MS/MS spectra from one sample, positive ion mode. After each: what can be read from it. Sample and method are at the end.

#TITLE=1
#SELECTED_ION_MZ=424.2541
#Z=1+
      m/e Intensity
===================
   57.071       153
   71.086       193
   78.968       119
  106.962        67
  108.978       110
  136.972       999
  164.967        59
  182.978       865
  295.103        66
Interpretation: C20H42NO4S2+; most likely C20H38O4S2 as [M+NH4]+. No structure assigned. Observed at 47.2 min.
Possible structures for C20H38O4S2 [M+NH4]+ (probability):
21% CCCCC(CC)COC(=O)CSSCC(=O)OCC(CC)CCCC
7% CC(C)CCCCCOC(=O)CSSCC(=O)OCCCCCC(C)C
4% octyl 2-[(2-octoxy-2-oxoethyl)disulfanyl]acetate, CCCCCCCCOC(=O)CSSCC(=O)OCCCCCCCC
4% CCCCCC(CC)OC(=O)CSSCC(=O)OC(CC)CCCCC
64% none of these
Annotated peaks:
m/z 182.978 C4H7O4S2+
m/z 164.967 C4H5O3S2+
m/z 136.972 C3H5O2S2+
m/z 108.978 C2H5OS2+
m/z 106.962 C2H3OS2+
m/z 78.968 CH3S2+
m/z 71.086 C5H11+
m/z 57.071 C4H9+

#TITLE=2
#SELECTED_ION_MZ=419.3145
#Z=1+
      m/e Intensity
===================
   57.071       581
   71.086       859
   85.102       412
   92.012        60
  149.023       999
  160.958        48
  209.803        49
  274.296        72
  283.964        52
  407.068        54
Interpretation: Unknown. Observed at 53.4 min.

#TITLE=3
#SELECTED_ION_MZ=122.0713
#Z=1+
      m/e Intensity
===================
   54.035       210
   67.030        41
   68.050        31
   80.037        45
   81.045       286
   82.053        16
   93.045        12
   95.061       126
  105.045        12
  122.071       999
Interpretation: The ion is C6H8N3+. Observed at 54.8 min.
Annotated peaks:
m/z 122.071 C6H8N3+ precursor
m/z 105.045 C6H5N2+ (NH3 lost)
m/z 95.061 C5H7N2+ (HCN lost)
m/z 93.045 C5H5N2+ (CH3N lost)
m/z 81.045 C4H5N2+ (C2H3N lost)
m/z 80.037 C4H4N2+•
m/z 68.050 C4H6N+ (C2H2N2 lost)
m/z 67.030 C3H3N2+ (C3H5N lost)
m/z 54.035 C3H4N+ (C3H4N2 lost)

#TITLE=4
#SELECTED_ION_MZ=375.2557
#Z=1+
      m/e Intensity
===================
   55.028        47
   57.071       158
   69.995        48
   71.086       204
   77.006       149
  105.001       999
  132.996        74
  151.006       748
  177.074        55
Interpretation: C20H39O4S+; most likely C20H38O4S as [M+H]+. No structure assigned. Observed at 46.2 min.
Annotated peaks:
m/z 177.074 C11H13S+ (C9H26O4 lost)
m/z 151.006 C4H7O4S+
m/z 132.996 C4H5O3S+
m/z 105.001 C3H5O2S+
m/z 77.006 C2H5OS+
m/z 71.086 C5H11+
m/z 57.071 C4H9+

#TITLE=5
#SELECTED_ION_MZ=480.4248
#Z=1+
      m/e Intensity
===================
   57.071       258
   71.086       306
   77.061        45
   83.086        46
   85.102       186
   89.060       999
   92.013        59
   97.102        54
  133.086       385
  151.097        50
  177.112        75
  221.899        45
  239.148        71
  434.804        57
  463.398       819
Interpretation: C26H58NO6+; most likely C26H54O6 as [M+NH4]+. No structure assigned. Observed at 47.8 min.
Possible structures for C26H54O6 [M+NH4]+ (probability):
48% 2-[2-[2-[2-(2-hexadecoxyethoxy)ethoxy]ethoxy]ethoxy]ethanol, CCCCCCCCCCCCCCCCOCCOCCOCCOCCOCCO
52% none of these
Annotated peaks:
m/z 151.097 C6H15O4+
m/z 97.102 C7H13+
m/z 85.102 C6H13+
m/z 83.086 C6H11+
m/z 77.061 C3H9O2+
m/z 71.086 C5H11+
m/z 57.071 C4H9+

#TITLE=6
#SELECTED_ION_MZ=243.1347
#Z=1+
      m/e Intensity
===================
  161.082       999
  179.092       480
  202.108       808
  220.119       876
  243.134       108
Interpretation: The ion is C12H15N6+. This ion alone may not settle the call. Observed at 54.9 min.
Annotated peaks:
m/z 243.134 C12H15N6+ precursor
m/z 202.108 C10H12N5+ (C2H3N lost)
m/z 161.082 C8H9N4+ (C4H6N2 lost)

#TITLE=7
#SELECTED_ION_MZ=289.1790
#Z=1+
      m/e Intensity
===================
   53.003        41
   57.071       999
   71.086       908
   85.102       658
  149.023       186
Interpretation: The ion is C18H25O3+. This ion alone may not settle the call. Observed at 54.3 min.
Annotated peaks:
m/z 149.023 C8H5O3+ (C10H20 lost)
m/z 85.102 C6H13+
m/z 71.086 C5H11+
m/z 57.071 C4H9+
m/z 53.003 C3HO+

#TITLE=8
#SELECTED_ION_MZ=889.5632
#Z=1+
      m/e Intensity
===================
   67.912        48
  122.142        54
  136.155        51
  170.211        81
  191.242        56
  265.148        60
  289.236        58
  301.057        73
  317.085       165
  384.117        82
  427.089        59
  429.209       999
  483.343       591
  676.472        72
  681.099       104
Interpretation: Not annotated. Observed at 47.1 min.

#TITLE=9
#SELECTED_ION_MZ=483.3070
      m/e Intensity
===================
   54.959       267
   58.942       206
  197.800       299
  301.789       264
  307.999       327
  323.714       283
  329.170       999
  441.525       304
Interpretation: Unknown. Observed at 47.2 min.

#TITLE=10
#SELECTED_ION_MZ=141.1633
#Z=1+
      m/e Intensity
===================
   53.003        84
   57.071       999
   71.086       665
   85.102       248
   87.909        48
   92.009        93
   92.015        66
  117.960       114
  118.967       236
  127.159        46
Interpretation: The ion is C10H21+. Observed at 54.1 min.
Annotated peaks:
m/z 85.102 C6H13+ (C4H8 lost)
m/z 71.086 C5H11+ (C5H10 lost)
m/z 57.071 C4H9+ (C6H12 lost)

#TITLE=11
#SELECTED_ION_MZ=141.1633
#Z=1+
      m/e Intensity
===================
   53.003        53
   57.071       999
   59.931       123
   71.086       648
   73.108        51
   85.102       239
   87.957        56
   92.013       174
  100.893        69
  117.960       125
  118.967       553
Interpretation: The ion is C10H21+. Observed at 53.7 min.
Annotated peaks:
m/z 85.102 C6H13+ (C4H8 lost)
m/z 71.086 C5H11+ (C5H10 lost)
m/z 57.071 C4H9+ (C6H12 lost)

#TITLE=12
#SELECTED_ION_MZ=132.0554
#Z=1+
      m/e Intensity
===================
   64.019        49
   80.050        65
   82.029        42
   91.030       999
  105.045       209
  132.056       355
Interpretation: The ion is C7H6N3+. Observed at 54.9 min.
Annotated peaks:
m/z 132.056 C7H6N3+ precursor
m/z 105.045 C6H5N2+ (HCN lost)
m/z 91.030 C5H3N2+ (C2H3N lost)
m/z 64.019 C4H2N+ (C3H4N2 lost)

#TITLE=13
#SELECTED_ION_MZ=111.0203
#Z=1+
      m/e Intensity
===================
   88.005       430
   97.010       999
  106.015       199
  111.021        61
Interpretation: No annotation. Observed at 47.8 min.

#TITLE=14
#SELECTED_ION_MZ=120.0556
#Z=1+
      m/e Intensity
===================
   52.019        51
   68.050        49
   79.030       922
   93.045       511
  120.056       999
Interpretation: The ion is C6H6N3+. Observed at 54.9 min.
Annotated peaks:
m/z 120.056 C6H6N3+ precursor
m/z 93.045 C5H5N2+ (HCN lost)
m/z 79.030 C4H3N2+ (C2H3N lost)
m/z 52.019 C3H2N+ (C3H4N2 lost)

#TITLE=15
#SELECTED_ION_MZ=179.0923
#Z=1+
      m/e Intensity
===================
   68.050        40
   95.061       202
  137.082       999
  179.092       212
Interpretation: C8H11N4O+; most likely C8H10N4O as [M+H]+. No structure assigned. Observed at 54.9 min.
Annotated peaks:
m/z 179.092 C8H11N4O+ precursor
m/z 137.082 C6H9N4+ (C2H2O lost)
m/z 95.061 C5H7N2+ (C3H4N2O lost)
m/z 68.050 C4H6N+ (C4H5N3O lost)

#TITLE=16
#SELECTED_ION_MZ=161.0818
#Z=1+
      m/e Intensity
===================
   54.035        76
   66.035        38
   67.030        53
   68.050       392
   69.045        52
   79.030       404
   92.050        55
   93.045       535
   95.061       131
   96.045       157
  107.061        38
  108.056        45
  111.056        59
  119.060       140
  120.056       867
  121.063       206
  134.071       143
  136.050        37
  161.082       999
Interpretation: The ion is C8H9N4+. Observed at 54.8 min.
Annotated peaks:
m/z 161.082 C8H9N4+ precursor
m/z 134.071 C7H8N3+ (HCN lost)
m/z 121.063 C6H7N3+•
m/z 120.056 C6H6N3+ (C2H3N lost)
m/z 119.060 C7H7N2+ (CH2N2 lost)
m/z 108.056 C5H6N3+ (C3H3N lost)
m/z 107.061 C6H7N2+ (C2H2N2 lost)
m/z 95.061 C5H7N2+ (C3H2N2 lost)
m/z 93.045 C5H5N2+ (C3H4N2 lost)
m/z 92.050 C6H6N+ (C2H3N3 lost)
m/z 79.030 C4H3N2+ (C4H6N2 lost)
m/z 69.045 C3H5N2+ (C5H4N2 lost)
m/z 68.050 C4H6N+ (C4H3N3 lost)
m/z 67.030 C3H3N2+ (C5H6N2 lost)
m/z 66.035 C4H4N+ (C4H5N3 lost)
m/z 54.035 C3H4N+ (C5H5N3 lost)

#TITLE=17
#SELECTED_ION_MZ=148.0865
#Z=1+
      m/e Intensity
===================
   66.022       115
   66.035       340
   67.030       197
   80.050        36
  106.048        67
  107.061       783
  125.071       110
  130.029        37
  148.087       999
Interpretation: The ion is C8H10N3+. Observed at 54.9 min.
Annotated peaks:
m/z 148.087 C8H10N3+ precursor
m/z 107.061 C6H7N2+ (C2H3N lost)
m/z 80.050 C5H6N+ (C3H4N2 lost)
m/z 67.030 C3H3N2+ (C5H7N lost)
m/z 66.035 C4H4N+ (C4H6N2 lost)
m/z 66.022 C3H2N2+•

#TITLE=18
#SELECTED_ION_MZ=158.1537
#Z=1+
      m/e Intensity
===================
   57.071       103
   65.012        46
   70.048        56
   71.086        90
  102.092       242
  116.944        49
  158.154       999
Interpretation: C9H20NO+; most likely C9H19NO as [M+H]+. No structure assigned. Observed at 47.0 min.
Possible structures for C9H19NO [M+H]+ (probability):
11% N,N-dibutylformamide, CCCCN(C=O)CCCC
6% N-tert-butyl-2,2-dimethylpropanamide, CC(C)(C)NC(=O)C(C)(C)C
83% none of these
Annotated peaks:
m/z 158.154 C9H20NO+ precursor
m/z 102.092 C5H12NO+ (C4H8 lost)
m/z 71.086 C5H11+ (C4H9NO lost)
m/z 57.071 C4H9+ (C5H11NO lost)

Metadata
Instrument: Q Exactive
Material: sewage sludge
Method: iterative inclusion list acquisition
Data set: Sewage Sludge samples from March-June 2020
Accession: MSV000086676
